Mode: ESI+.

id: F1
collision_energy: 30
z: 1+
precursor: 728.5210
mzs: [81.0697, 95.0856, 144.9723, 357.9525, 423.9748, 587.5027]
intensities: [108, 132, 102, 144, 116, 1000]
label: ["C6H9+", "C7H11+", null, null, null, "C38H67O4+"]
-> Lipid: PE 35:3 (C40H74NO8P, [M+H]+). Only the total of carbons and double bonds is known. Elutes at 636 s.

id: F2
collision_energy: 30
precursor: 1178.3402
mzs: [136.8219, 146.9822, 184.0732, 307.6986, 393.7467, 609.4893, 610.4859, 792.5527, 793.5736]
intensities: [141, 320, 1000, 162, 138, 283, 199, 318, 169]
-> No annotation. Elutes at 636 s.

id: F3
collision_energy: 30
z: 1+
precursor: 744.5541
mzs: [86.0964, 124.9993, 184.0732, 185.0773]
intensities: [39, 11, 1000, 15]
label: [null, null, "C5H15NO4P+", null]
-> Likely formula C41H78NO8P ([M+H]+, ion C41H79NO8P+). Elutes at 637 s.

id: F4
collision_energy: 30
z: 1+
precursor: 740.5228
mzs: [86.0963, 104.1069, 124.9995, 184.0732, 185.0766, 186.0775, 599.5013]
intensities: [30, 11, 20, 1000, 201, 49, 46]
label: [null, null, null, "C5H15NO4P+", null, null, "C39H67O4+"]
-> Likely formula C41H74NO8P ([M+H]+, ion C41H75NO8P+). Likely class: Glycerophospholipids. Elutes at 637 s.

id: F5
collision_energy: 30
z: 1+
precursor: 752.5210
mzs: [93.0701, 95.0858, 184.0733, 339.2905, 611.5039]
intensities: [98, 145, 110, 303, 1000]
label: ["C7H9+", "C7H11+", null, "C24H37N+•", null]
-> Ion formula C40H76NNaO8P+; adduct and structure open. Likely class: Glycerophospholipids. This ion alone may not settle the call. Elutes at 637 s.

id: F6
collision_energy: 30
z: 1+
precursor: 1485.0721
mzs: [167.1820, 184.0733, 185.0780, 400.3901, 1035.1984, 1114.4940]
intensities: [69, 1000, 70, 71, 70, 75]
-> Unassigned. Elutes at 638 s.

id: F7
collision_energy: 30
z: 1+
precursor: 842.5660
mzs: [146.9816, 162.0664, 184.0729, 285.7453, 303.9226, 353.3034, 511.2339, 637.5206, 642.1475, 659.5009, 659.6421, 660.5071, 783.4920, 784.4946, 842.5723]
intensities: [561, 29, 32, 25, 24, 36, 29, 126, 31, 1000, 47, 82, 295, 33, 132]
label: ["C2H5NaO4P+", null, null, null, null, null, null, "C45H67NO+•", null, null, null, null, "C44H73NaO8P+", null, "precursor"]
-> Likely formula C47H82NO8P ([M+Na]+, ion C47H82NNaO8P+). Likely class: Glycerophospholipids. Elutes at 638 s.

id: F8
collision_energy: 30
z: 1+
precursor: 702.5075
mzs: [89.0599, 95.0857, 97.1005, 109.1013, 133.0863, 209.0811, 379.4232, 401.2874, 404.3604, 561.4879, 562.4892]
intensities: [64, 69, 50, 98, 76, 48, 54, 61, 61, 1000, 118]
label: [null, "C7H11+", "C7H13+", "C8H13+", null, "C11H13O4+", null, null, null, "C36H65O4+", null]
-> Fragments are those of a phosphatidylethanolamine. Mass fits PE 33:2, C38H72NO8P, as [M+H]+. Only the total of carbons and double bonds is known. Elutes at 639 s.

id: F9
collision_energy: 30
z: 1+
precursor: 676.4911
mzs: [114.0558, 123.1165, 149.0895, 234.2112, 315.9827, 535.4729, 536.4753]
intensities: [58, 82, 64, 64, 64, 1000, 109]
label: [null, "C9H15+", null, null, null, null, null]
-> Fragments are those of a phosphatidylethanolamine. Mass fits PE 31:1, C36H70NO8P, as [M+H]+. Elutes at 639 s.

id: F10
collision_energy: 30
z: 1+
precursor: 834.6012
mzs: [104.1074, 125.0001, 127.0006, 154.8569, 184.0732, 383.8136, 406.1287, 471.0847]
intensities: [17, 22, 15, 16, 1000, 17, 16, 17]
label: [null, null, null, null, "C5H15NO4P+", null, null, null]
-> Fragments are those of a phosphatidylcholine. Mass fits PC 40:6, C48H84NO8P, as [M+H]+. Elutes at 639 s.

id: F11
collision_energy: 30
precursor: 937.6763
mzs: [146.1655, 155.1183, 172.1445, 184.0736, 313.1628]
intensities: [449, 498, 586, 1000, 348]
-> Not annotated. Elutes at 639 s.

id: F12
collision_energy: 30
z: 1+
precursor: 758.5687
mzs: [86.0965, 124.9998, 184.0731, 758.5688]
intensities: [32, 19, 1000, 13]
label: [null, null, "C5H15NO4P+", "precursor"]
-> Lipid PC 34:2 (C42H80NO8P, [M+H]+); chains and positions are not fixed. Elutes at 640 s.

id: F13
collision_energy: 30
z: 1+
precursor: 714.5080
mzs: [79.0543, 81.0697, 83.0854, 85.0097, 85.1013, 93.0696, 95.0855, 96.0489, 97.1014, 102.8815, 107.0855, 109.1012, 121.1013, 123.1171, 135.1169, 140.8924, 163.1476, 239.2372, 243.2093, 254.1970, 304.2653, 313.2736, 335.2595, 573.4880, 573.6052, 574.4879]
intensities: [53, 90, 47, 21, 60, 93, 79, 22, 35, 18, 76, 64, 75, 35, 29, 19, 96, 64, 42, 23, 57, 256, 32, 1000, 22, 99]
label: ["C6H7+", "C6H9+", "C6H11+", null, "C6H13+", "C7H9+", "C7H11+", null, null, null, "C8H11+", "C8H13+", "C9H13+", null, null, null, "C12H19+", "C16H31O+", null, null, null, "C19H37O3+", null, "C37H65O4+", null, null]
-> phosphatidylethanolamine; PE 34:3; C39H72NO8P; [M+H]+. Only the total of carbons and double bonds is known. Elutes at 640 s.

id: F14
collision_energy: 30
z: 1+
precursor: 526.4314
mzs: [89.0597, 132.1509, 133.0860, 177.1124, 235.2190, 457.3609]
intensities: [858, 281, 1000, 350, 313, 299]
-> Likely formula C27H56O8 ([M+NH4]+, ion C27H60NO8+). Likely class: Organooxygen compounds. Elutes at 640 s.
Possible structures for C27H56O8 [M+NH4]+ (probability): 0.19 CCCCCCCCCCCCCOCCOCCOCCOCCOCCOCCOCCO; 0.10 CCCCCCCCCCCC(C)OCCOCCOCCOCCOCCOCCOCCO (in silico); 0.71 other

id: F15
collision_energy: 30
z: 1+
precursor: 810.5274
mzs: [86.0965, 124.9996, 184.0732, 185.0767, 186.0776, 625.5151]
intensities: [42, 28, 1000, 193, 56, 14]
label: ["C5H12N+", null, "C5H15NO4P+", null, null, null]
-> Ion formula C44H77NO10P+; adduct and structure open. Likely class: Glycerophospholipids. Elutes at 641 s.
Possible structures (probability): 0.10 CCCCCCCCCCCCCCCC(=O)OCC(COP(=O)([O-])OCC[N+](C)(C)C)OC(=O)CCCC=CCC1C=CC(=O)C1=CC1OC1CCCCC as [M+H]+; 0.09 CCCCCC(=O)C=CC=CCCCCCCCC(=O)OCC(COP(=O)(O)OCC[N+](C)(C)C)OC(=O)CCCCCCCCc1oc(CCC)c(C)c1C as [M+H]+; 0.07 CCC=CCC(O)C=CC=CCCCCCCCC(=O)OC(COC(=O)CCCCCCCCc1oc(CCC)c(C)c1C)COP(=O)(O)OCC[N+](C)(C)C as [M+H]+; 0.07 CCC=CCC=CC=CC(O)CCCCCCCC(=O)OC(COC(=O)CCCCCCCCc1oc(CCC)c(C)c1C)COP(=O)(O)OCC[N+](C)(C)C as [M+H]+; 0.07 CCCCCC=CC=CC(=O)CCCCCCCC(=O)OCC(COP(=O)(O)OCC[N+](C)(C)C)OC(=O)CCCCCCCCc1oc(CCC)c(C)c1C as [M+H]+; 0.60 other

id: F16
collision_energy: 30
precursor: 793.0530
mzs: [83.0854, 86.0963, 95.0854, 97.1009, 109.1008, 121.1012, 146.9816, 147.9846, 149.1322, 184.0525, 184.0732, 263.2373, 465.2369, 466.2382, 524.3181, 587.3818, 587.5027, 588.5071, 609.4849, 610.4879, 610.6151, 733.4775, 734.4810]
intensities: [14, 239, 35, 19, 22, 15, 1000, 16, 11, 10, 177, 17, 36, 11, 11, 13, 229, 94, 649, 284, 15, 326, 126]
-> No annotation. Elutes at 641 s.

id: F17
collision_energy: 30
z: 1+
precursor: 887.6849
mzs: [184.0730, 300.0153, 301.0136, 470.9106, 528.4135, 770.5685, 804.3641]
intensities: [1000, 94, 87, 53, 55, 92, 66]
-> Unknown. Elutes at 641 s.

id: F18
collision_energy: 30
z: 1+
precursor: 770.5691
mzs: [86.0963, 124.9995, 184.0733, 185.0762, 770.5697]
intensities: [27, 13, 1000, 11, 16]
label: [null, null, "C5H15NO4P+", null, "precursor"]
-> Likely formula C43H80NO8P ([M+H]+, ion C43H81NO8P+). Elutes at 641 s.

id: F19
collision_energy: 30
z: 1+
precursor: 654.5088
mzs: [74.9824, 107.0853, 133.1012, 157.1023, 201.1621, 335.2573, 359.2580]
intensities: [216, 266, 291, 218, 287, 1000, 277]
label: [null, "C8H11+", "C10H13+", null, null, "C21H35O3+", "C23H35O3+"]
-> Ion formula probably C41H68NO5+. Elutes at 642 s.

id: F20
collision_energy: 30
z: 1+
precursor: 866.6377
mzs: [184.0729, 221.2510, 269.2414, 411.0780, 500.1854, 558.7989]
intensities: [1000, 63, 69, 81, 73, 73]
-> Unassigned. Elutes at 642 s.

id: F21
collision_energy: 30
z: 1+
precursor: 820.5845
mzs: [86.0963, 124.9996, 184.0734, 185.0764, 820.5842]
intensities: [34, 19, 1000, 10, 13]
label: [null, null, "C5H15NO4P+", null, "precursor"]
-> Likely formula C47H82NO8P ([M+H]+, ion C47H83NO8P+). Likely class: Glycerophospholipids. Elutes at 643 s.

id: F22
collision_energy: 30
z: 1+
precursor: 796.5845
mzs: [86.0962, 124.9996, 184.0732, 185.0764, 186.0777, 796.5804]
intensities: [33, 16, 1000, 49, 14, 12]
label: [null, null, "C5H15NO4P+", null, null, "precursor"]
-> Ion formula C45H83NO8P+; adduct and structure open. Elutes at 643 s.

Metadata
Organism: Caenorhabditis elegans
MS platform: Thermo Orbitrap ID-X Tribrid
Medium: NGM plates with OP50, 51 mM NaCl
Time: day 1 adult
Method: positive mode lipidomics, C18
Material: whole worms (day 1 adults)
Genotype: wild type
Run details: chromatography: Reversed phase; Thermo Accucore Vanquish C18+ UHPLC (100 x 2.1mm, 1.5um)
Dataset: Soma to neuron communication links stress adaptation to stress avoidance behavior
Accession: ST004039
